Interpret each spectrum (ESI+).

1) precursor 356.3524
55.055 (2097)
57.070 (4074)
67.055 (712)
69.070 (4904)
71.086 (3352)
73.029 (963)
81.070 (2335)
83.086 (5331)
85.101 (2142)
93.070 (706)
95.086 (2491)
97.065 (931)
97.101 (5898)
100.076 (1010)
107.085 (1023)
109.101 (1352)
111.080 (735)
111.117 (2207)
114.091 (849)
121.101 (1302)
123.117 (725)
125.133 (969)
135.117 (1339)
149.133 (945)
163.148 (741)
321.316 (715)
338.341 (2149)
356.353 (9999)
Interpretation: Composition C22H46NO2+; not identified further. Likely class: Fatty Acyls. Elutes at 6.2 min.
Peak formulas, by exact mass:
  356.353: C22H46NO2+ precursor
  338.341: C22H44NO+
  321.316: C22H41O+
  163.148: C12H19+
  149.133: C11H17+
  135.117: C10H15+
  125.133: C9H17+
  123.117: C9H15+
  114.091: C6H12NO+
  111.117: C8H15+
  111.080: C7H11O+
  109.101: C8H13+
  107.085: C8H11+
  100.076: C5H10NO+
  97.101: C7H13+
  97.065: C6H9O+
  95.086: C7H11+
  93.070: C7H9+
  85.101: C6H13+
  83.086: C6H11+
  81.070: C6H9+
  73.029: C3H5O2+
  71.086: C5H11+
  69.070: C5H9+
  67.055: C5H7+
  57.070: C4H9+
  55.055: C4H7+

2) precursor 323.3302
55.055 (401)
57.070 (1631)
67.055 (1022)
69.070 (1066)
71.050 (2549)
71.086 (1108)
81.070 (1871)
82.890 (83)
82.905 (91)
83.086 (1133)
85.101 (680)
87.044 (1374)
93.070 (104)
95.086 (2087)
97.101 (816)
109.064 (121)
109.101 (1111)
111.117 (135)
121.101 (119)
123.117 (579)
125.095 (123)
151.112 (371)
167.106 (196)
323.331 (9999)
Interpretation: Composition C22H43O+; not identified further. Elutes at 6.2 min.
Peak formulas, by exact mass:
  323.331: C22H43O+ precursor
  123.117: C9H15+
  111.117: C8H15+
  109.101: C8H13+
  97.101: C7H13+
  95.086: C7H11+
  93.070: C7H9+
  85.101: C6H13+
  83.086: C6H11+
  81.070: C6H9+
  71.086: C5H11+
  71.050: C4H7O+
  69.070: C5H9+
  67.055: C5H7+
  57.070: C4H9+
  55.055: C4H7+

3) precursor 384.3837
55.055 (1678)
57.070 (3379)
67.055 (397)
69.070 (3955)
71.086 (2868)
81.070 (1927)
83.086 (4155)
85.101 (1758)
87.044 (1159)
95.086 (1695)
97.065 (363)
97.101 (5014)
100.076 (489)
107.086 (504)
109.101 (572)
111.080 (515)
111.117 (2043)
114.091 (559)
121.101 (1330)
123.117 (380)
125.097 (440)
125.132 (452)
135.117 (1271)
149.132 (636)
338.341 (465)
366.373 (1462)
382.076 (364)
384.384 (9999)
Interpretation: Composition C24H50NO2+; not identified further. Elutes at 6.7 min.
Peak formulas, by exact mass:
  384.384: C24H50NO2+ precursor
  366.373: C24H48NO+
  338.341: C22H44NO+
  149.132: C11H17+
  135.117: C10H15+
  125.132: C9H17+
  123.117: C9H15+
  114.091: C6H12NO+
  111.117: C8H15+
  111.080: C7H11O+
  109.101: C8H13+
  107.086: C8H11+
  100.076: C5H10NO+
  97.101: C7H13+
  97.065: C6H9O+
  95.086: C7H11+
  87.044: C4H7O2+
  85.101: C6H13+
  83.086: C6H11+
  81.070: C6H9+
  71.086: C5H11+
  69.070: C5H9+
  67.055: C5H7+
  57.070: C4H9+
  55.055: C4H7+

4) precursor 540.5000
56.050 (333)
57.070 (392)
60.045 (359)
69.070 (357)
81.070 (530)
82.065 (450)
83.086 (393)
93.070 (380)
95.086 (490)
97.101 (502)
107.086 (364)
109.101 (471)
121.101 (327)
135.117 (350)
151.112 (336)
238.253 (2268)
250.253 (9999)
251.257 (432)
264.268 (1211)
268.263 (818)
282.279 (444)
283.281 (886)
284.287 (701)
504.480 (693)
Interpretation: Composition C33H66NO4+; not identified further. Elutes at 7.0 min.
Peak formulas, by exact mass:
  504.480: C33H62NO2+
  282.279: C18H36NO+
  268.263: C17H34NO+
  264.268: C18H34N+
  250.253: C17H32N+
  238.253: C16H32N+
  109.101: C8H13+
  97.101: C7H13+
  95.086: C7H11+
  82.065: C5H8N+
  81.070: C6H9+

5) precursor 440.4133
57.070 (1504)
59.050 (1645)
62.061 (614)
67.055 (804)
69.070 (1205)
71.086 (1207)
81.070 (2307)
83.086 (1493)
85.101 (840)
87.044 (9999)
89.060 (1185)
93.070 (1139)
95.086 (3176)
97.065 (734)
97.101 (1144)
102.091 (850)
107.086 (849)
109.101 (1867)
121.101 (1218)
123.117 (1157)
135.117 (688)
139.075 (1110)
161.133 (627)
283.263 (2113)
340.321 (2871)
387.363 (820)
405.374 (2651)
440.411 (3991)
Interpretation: Composition C27H54NO3+; not identified further. Elutes at 6.2 min.
Peak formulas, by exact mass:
  440.411: C27H54NO3+ precursor
  405.374: C27H49O2+
  387.363: C27H47O+
  340.321: C21H42NO2+
  283.263: C18H35O2+
  161.133: C12H17+
  139.075: C8H11O2+
  135.117: C10H15+
  123.117: C9H15+
  109.101: C8H13+
  107.086: C8H11+
  97.101: C7H13+
  97.065: C6H9O+
  95.086: C7H11+
  93.070: C7H9+
  87.044: C4H7O2+
  85.101: C6H13+
  83.086: C6H11+
  81.070: C6H9+
  71.086: C5H11+
  69.070: C5H9+
  67.055: C5H7+
  59.050: C3H7O+
  57.070: C4H9+

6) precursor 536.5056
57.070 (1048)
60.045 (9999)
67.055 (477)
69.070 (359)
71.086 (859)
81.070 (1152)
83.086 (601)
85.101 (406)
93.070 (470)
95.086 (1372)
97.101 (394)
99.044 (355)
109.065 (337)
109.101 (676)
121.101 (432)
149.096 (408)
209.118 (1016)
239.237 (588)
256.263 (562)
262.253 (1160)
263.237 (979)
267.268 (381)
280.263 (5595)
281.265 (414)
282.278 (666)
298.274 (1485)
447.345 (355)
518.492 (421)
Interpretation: C34H66NO3+ fits the precursor and fragments; [M+H]+ of C34H65NO3. Structure not assigned. Elutes at 6.6 min.
Peak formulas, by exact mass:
  518.492: C34H64NO2+
  298.274: C18H36NO2+
  282.278: C18H36NO+
  280.263: C18H34NO+
  263.237: C18H31O+
  262.253: C18H32N+
  256.263: C16H34NO+
  239.237: C16H31O+
  209.118: C12H17O3+
  149.096: C10H13O+
  109.101: C8H13+
  95.086: C7H11+
  93.070: C7H9+
  85.101: C6H13+
  83.086: C6H11+
  81.070: C6H9+
  71.086: C5H11+
  67.055: C5H7+
  60.045: C2H6NO+
  57.070: C4H9+

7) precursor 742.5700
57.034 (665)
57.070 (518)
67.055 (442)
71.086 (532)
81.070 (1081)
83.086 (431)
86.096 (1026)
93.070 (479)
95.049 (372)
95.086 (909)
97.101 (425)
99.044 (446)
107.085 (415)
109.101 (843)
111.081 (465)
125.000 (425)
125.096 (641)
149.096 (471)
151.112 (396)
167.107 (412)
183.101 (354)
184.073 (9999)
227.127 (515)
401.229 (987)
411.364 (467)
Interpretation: Level 3: PC O-34:3 | C42H80NO7P | [M+H]+. Elutes at 6.6 min.
Peak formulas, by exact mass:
  227.127: C12H19O4+
  184.073: C5H15NO4P+
  167.107: C10H15O2+
  149.096: C10H13O+
  125.000: C2H6O4P+
  111.081: C7H11O+
  109.101: C8H13+
  107.085: C8H11+
  99.044: C5H7O2+
  97.101: C7H13+
  95.086: C7H11+
  93.070: C7H9+
  86.096: C5H12N+
  83.086: C6H11+
  81.070: C6H9+
  71.086: C5H11+
  67.055: C5H7+
  57.070: C4H9+
  57.034: C3H5O+

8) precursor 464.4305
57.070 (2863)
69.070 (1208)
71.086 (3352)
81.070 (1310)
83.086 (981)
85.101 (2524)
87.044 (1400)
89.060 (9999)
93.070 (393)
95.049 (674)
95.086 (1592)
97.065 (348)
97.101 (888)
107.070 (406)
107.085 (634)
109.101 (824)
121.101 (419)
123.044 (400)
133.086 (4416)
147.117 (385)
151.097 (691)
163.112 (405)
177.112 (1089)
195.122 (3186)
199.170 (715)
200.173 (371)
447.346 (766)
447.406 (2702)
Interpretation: C26H58NO5+; most likely C26H54O5 as [M+NH4]+. No structure assigned. Elutes at 6.3 min.
Possible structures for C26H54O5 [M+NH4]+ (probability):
  2-[2-[2-(2-octadecoxyethoxy)ethoxy]ethoxy]ethanol, CCCCCCCCCCCCCCCCCCOCCOCCOCCOCCO 0.46
  none of these 0.54
Peak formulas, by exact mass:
  447.406: C26H55O5+
  199.170: C12H23O2+
  195.122: C8H19O5+
  163.112: C11H15O+
  151.097: C6H15O4+
  109.101: C8H13+
  107.085: C8H11+
  107.070: C4H11O3+
  97.101: C7H13+
  95.086: C7H11+
  95.049: C6H7O+
  87.044: C4H7O2+
  85.101: C6H13+
  83.086: C6H11+
  81.070: C6H9+
  71.086: C5H11+
  69.070: C5H9+
  57.070: C4H9+

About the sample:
Species: Homo sapiens
MS platform: Q Exactive
Extract: ethanol-water (9:1)
Method: C18 positive ESI, Q Exactive
Material: nasal cavity
Clinical group: healthy
Project: Amerindians UrbanizationGradient
